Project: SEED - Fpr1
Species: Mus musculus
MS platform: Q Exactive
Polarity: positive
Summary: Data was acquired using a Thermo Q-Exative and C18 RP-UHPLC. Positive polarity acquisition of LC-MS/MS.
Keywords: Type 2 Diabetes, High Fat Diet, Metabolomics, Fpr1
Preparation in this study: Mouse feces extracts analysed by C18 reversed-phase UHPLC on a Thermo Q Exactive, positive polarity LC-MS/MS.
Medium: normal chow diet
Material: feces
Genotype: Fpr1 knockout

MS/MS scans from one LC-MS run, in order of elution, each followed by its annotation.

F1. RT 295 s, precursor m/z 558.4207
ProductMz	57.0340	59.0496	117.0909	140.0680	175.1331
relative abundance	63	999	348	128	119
assignment	C3H5O+	C3H7O+	C6H13O2+	-	C9H19O3+
Annotation: Best structure, with high confidence: PPG (9), CC(O)COC(C)COC(C)COC(C)COC(C)COC(C)COC(C)COC(C)COC(C)CO (C27H56O10, [M+NH4]+). Likely class: Organooxygen compounds.
Ranked candidates for C27H56O10 [M+NH4]+: PPG (9), CC(O)COC(C)COC(C)COC(C)COC(C)COC(C)COC(C)COC(C)COC(C)CO: 0.97; none of these: 0.03

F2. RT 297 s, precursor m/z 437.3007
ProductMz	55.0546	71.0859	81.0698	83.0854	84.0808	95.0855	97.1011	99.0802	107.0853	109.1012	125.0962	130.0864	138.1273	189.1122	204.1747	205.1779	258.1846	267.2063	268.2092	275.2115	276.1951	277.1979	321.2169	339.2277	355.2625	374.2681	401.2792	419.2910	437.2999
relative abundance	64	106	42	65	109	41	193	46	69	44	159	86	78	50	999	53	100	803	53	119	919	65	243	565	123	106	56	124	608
assignment	C4H7+	C5H11+	C6H9+	C6H11+	C5H10N+	C7H11+	C7H13+	C6H11O+	C8H11+	C8H13+	C8H13O+	C6H12NO2+	C9H16N+	C9H17O4+	C14H22N+	-	C17H24NO+	C15H27N2O2+	-	C17H27N2O+	C17H26NO2+	-	C18H29N2O3+	C18H31N2O4+ (loss of C6H10O)	-	C23H36NO3+ (loss of CH5NO2)	C24H37N2O3+ (loss of 2 H2O)	C24H39N2O4+ (loss of H2O)	C24H41N2O5+ (precursor)
Annotation: Tentative composition C24H41N2O5+.

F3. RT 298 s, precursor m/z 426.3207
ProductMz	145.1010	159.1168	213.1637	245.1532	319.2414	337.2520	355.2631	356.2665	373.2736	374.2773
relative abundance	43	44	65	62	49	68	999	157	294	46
assignment	C11H13+	C12H15+	C16H21+	-	-	C24H33O+ (loss of H11NO4)	C24H35O2+ (loss of H9NO3)	-	C24H37O3+ (loss of 2 H2O + NH3)	-
Annotation: cholic acid, C24H40O5, [M+NH4]+, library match (level 2). SMILES CC(CCC(=O)O)C1CCC2C3C(O)CC4CC(O)CCC4(C)C3CC(O)C12C. Class: Lipids and lipid-like molecules > Steroids and steroid derivatives.

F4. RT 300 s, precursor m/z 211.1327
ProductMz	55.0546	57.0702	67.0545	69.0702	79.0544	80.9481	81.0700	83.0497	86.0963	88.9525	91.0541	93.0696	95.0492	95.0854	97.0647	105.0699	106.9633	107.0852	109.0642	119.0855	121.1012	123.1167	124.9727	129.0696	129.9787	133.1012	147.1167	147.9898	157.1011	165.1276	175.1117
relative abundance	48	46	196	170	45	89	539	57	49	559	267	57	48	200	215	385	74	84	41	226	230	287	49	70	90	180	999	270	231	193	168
assignment	C4H7+	C4H9+	C5H7+	C5H9+	C6H7+	-	C6H9+	C5H7O+	-	-	C7H7+	C7H9+	C6H7O+	C7H11+	C6H9O+	C8H9+	-	C8H11+	C7H9O+	C9H11+ (loss of C3H8O3)	C9H13+ (loss of C3H6O3)	C9H15+ (loss of C3H4O3)	-	C10H9+ (loss of C2H10O3)	-	C10H13+ (loss of C2H6O3)	C11H15+ (loss of CH2O2 + H2O)	-	C12H13+ (loss of 3 H2O)	C11H17O+ (loss of CH2O2)	C12H15O+ (loss of 2 H2O)
Annotation: Composition C12H19O3+; not identified further.

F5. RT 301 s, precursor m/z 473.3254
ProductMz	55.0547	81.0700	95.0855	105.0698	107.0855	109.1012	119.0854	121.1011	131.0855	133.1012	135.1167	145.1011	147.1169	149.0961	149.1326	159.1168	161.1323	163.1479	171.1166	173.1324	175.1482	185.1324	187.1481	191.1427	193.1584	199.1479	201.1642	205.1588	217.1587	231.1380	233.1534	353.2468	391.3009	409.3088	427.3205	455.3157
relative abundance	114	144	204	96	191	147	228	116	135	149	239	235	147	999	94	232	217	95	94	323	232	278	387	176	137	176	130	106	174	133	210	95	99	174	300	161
assignment	-	C6H9+	C7H11+	C8H9+	C8H11+	C8H13+	C9H11+	C9H13+	C10H11+	C10H13+	C10H15+	C11H13+	C11H15+	C10H13O+	C11H17+	C12H15+	C12H17+	C12H19+	C13H15+	C13H17+	C13H19+	C14H17+	C14H19+	C13H19O+	C13H21O+	C15H19+	C15H21+	C14H21O+	C15H21O+	-	C15H21O2+	-	C28H39O+ (loss of CH6O4)	C28H41O2+ (loss of CH2O2 + H2O)	-	C29H43O4+ (loss of H2O)
Annotation: Level 3: related to the [M+H]+ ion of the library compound, C=C(C)C1CCC2(C(=O)O)CCC3(C)C(CCC4C5(C)CCC(=O)C(C)(C)C5C(O)CC43C)C12, with +O -CH2 (+1.9793 Da). That gives C29H44O5 ([M+H]+). The formula is firmer than the structure.

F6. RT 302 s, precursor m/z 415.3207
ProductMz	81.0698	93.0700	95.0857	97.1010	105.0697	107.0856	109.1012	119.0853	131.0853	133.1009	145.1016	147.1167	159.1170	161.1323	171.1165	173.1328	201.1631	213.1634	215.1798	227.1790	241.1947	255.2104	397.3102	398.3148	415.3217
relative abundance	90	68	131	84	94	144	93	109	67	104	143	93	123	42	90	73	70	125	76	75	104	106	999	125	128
assignment	C6H9+	C7H9+	C7H11+	C7H13+	C8H9+	C8H11+	C8H13+	C9H11+	C10H11+	C10H13+	C11H13+	C11H15+	C12H15+	C12H17+	C13H15+	C13H17+	C15H21+	C16H21+	C16H23+	C17H23+	C18H25+	C19H27+	C27H41O2+ (loss of H2O)	-	C27H43O3+ (precursor)
Annotation: Composition C27H43O3+; not identified further.

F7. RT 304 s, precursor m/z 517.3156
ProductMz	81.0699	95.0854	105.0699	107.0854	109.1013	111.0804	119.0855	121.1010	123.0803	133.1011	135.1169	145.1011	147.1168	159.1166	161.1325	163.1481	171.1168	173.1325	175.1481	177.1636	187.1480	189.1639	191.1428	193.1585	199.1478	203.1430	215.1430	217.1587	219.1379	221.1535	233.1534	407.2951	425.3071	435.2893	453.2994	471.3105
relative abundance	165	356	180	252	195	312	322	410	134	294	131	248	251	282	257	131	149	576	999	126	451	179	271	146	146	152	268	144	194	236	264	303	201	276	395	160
assignment	C6H9+	C7H11+	C8H9+	C8H11+	C8H13+	-	C9H11+	C9H13+	C8H11O+	C10H13+	C10H15+	C11H13+	C11H15+	C12H15+	C12H17+	C12H19+	C13H15+	C13H17+	C13H19+	C13H21+	C14H19+	C14H21+	C13H19O+	C13H21O+	C15H19+	C14H19O+	C15H19O+	-	C14H19O2+	C14H21O2+	C15H21O2+	C28H39O2+	-	C29H39O3+ (loss of CH6O4)	C29H41O4+ (loss of CH2O2 + H2O)	-
Annotation: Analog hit: ilexgeninA | CC1CCC2(C(=O)O)CCC3(C)C(=CCC4C5(C)CCC(O)C(C)(C(=O)O)C5CCC43C)C2C1(C)O | [M+H]+ | delta +13.9793 | +O -H2. Formula C30H44O7, [M+H]+. Reads as CH2 oxidized to a carbonyl. The link is tentative.

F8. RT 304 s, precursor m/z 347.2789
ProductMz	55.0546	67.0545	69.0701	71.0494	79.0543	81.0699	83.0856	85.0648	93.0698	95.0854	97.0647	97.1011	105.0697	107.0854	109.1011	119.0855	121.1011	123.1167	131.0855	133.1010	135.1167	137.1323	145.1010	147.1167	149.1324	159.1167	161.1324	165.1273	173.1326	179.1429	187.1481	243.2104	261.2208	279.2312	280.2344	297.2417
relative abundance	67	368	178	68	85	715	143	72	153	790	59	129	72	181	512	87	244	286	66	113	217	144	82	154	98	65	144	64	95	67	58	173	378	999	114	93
assignment	C4H7+	C5H7+	C5H9+	C4H7O+	C6H7+	C6H9+	C6H11+	C5H9O+	C7H9+	C7H11+	C6H9O+	C7H13+	C8H9+	C8H11+	C8H13+	C9H11+	C9H13+	C9H15+	C10H11+	C10H13+	C10H15+	C10H17+	C11H13+	C11H15+	C11H17+	C12H15+	C12H17+	C11H17O+	C13H17+	C12H19O+	C14H19+	C18H27+	C18H29O+ (loss of CH10O4)	C18H31O2+ (loss of CH8O3)	-	C18H33O3+ (loss of CH6O2)
Annotation: Likely formula C19H38O5 ([M+H]+, ion C19H39O5+). Likely class: Fatty Acyls.
Ranked candidates for C19H38O5 [M+H]+: methyl 9,10,18-trihydroxyoctadecanoate, COC(=O)CCCCCCCC(O)C(O)CCCCCCCCO: 0.04; 9,18-dihydroxy-10-methoxyoctadecanoic acid, COC(CCCCCCCCO)C(O)CCCCCCCC(=O)O: 0.04; 10,18-dihydroxy-9-methoxyoctadecanoic acid, COC(CCCCCCCC(=O)O)C(O)CCCCCCCCO: 0.04; none of these: 0.88

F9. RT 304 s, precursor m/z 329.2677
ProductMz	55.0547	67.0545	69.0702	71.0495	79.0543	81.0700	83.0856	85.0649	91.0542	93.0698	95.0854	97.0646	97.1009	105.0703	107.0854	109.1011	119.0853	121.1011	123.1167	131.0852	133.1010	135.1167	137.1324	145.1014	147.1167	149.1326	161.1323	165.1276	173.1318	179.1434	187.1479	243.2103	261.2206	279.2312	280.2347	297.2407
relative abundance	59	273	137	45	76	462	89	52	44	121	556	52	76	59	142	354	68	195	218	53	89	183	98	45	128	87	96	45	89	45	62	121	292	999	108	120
assignment	C4H7+	C5H7+	C5H9+	-	C6H7+	C6H9+	C6H11+	-	C7H7+	C7H9+	C7H11+	C6H9O+	C7H13+	C8H9+	C8H11+	C8H13+	C9H11+	C9H13+	C9H15+	-	C10H13+	C10H15+	C10H17+	-	C11H15+	C11H17+	C12H17+	C11H17O+	-	C12H19O+	-	-	-	C18H31O2+ (loss of CH6O2)	-	C18H33O3+ (loss of CH4O)
Annotation: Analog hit: FA 18:1;O methyl ester | [M+H-H2O]+ | delta +34.0055 | +H2O2. Ion formula C19H37O4+. Reads as two hydroxyls across a double bond. Treat the relationship as a lead only.

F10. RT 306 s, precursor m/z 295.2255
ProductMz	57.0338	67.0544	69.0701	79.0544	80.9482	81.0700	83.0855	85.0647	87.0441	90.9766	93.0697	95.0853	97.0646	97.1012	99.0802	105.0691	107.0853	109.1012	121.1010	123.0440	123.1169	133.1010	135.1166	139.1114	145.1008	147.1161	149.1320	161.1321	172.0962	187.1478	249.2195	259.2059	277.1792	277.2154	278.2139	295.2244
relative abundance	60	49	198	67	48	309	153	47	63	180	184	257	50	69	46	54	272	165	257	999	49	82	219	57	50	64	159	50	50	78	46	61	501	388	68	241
assignment	C3H5O+	C5H7+	C5H9+	C6H7+	-	C6H9+	C6H11+	C5H9O+	C4H7O2+	-	C7H9+	C7H11+	C6H9O+	C7H13+	C6H11O+	C8H9+	C8H11+	C8H13+	C9H13+	C7H7O2+	C9H15+	C10H13+	C10H15+	C9H15O+	C11H13+	C11H15+	C11H17+	C12H17+	-	-	-	C18H27O+ (loss of 2 H2O)	-	C18H29O2+ (loss of H2O)	-	C18H31O3+ (precursor)
Annotation: Composition C18H31O3+; not identified further.

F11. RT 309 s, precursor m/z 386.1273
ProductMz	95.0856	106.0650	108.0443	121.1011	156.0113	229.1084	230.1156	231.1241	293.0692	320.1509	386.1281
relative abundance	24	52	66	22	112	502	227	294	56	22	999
assignment	-	C7H8N+	C6H6NO+	-	C6H6NO2S+	C12H13N4O+	C12H14N4O+•	C12H15N4O+	C12H13N4O3S+ (loss of C6H7N)	-	C18H20N5O3S+ (precursor)
Annotation: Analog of Sulfapyrazole (Cc1cc(NS(=O)(=O)c2ccc(N)cc2)n(-c2ccccc2)n1); mass difference +57.0215, +C2H3NO. So [M+H]+ of C18H19N5O3S. Treat the relationship as a lead only.

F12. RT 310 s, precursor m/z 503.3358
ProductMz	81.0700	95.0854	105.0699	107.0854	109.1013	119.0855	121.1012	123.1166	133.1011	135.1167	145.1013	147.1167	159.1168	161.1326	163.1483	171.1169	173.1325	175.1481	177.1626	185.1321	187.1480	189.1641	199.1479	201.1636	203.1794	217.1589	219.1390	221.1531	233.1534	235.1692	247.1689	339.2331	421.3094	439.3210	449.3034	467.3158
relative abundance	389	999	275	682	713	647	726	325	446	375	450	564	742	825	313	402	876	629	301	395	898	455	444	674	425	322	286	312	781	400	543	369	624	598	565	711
assignment	C6H9+	C7H11+	C8H9+	C8H11+	C8H13+	C9H11+	C9H13+	C9H15+	C10H13+	C10H15+	C11H13+	C11H15+	C12H15+	C12H17+	C12H19+	C13H15+	C13H17+	C13H19+	-	C14H17+	C14H19+	C14H21+	C15H19+	C15H21+	C15H23+	C15H21O+	C14H19O2+	C14H21O2+	C15H21O2+	C15H23O2+	C16H23O2+	C23H31O2+	C29H41O2+ (loss of CH6O4)	C29H43O3+ (loss of CH2O2 + H2O)	C30H41O3+ (loss of 3 H2O)	C30H43O4+ (loss of 2 H2O)
Annotation: Likely formula C30H46O6 ([M+H]+, ion C30H47O6+).
